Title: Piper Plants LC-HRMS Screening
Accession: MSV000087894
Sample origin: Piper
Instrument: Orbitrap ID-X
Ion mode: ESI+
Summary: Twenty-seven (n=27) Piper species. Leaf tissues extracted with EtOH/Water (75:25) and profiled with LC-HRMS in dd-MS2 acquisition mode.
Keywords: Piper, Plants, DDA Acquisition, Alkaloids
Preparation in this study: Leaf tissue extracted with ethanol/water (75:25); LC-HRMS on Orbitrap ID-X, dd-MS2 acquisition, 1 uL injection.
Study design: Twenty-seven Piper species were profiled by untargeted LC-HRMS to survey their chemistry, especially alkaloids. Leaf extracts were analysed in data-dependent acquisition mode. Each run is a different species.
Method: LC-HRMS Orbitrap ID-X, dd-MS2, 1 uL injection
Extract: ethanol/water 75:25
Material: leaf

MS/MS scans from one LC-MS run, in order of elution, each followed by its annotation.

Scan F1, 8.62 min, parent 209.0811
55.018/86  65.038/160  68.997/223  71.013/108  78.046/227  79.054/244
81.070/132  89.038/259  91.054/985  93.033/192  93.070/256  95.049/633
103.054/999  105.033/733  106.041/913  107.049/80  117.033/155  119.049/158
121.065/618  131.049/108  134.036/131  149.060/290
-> The ion is C11H13O4+.
Assigned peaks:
- 149.060 C9H9O2+ loss of C2H4O2
- 134.036 C8H6O2+•
- 131.049 C9H7O+ loss of C2H6O3
- 121.065 C8H9O+ loss of C3H4O3
- 119.049 C8H7O+ loss of C3H6O3
- 117.033 C8H5O+ loss of C3H8O3
- 107.049 C7H7O+
- 106.041 C7H6O+•
- 105.033 C7H5O+
- 103.054 C8H7+
- 95.049 C6H7O+
- 93.070 C7H9+
- 93.033 C6H5O+
- 91.054 C7H7+
- 89.038 C7H5+
- 81.070 C6H9+
- 79.054 C6H7+
- 78.046 C6H6+•
- 71.013 C3H3O2+
- 68.997 C3HO2+
- 65.038 C5H5+
- 55.018 C3H3O+

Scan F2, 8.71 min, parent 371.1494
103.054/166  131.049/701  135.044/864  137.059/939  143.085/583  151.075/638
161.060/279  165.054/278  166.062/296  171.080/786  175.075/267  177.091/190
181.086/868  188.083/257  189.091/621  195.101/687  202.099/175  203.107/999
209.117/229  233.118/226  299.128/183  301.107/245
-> The ion is C21H23O6+.
Assigned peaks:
- 301.107 C17H17O5+ loss of C4H6O
- 299.128 C18H19O4+ loss of C3H4O2
- 233.118 C14H17O3+
- 209.117 C12H17O3+
- 203.107 C13H15O2+
- 202.099 C13H14O2+•
- 195.101 C11H15O3+
- 189.091 C12H13O2+
- 188.083 C12H12O2+•
- 181.086 C10H13O3+
- 177.091 C11H13O2+
- 175.075 C11H11O2+
- 171.080 C12H11O+
- 166.062 C9H10O3+•
- 165.054 C9H9O3+
- 161.060 C10H9O2+
- 151.075 C9H11O2+
- 143.085 C11H11+
- 137.059 C8H9O2+
- 135.044 C8H7O2+
- 131.049 C9H7O+
- 103.054 C8H7+

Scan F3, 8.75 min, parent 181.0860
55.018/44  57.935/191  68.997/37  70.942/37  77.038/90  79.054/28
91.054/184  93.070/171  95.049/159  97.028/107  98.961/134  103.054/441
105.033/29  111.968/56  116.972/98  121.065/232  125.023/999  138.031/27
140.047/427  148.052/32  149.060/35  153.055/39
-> The ion is C10H13O3+. Class: Phenols. Possibly formed in the source. May be an in-source fragment of F2.
Assigned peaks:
- 140.047 C7H8O3+•
- 125.023 C6H5O3+ loss of C4H8
- 121.065 C8H9O+ loss of C2H4O2
- 103.054 C8H7+ loss of C2H6O3
- 97.028 C5H5O2+ loss of C5H8O
- 95.049 C6H7O+ loss of C4H6O2
- 93.070 C7H9+ loss of C3H4O3
- 91.054 C7H7+ loss of C3H6O3
- 77.038 C6H5+
- 55.018 C3H3O+
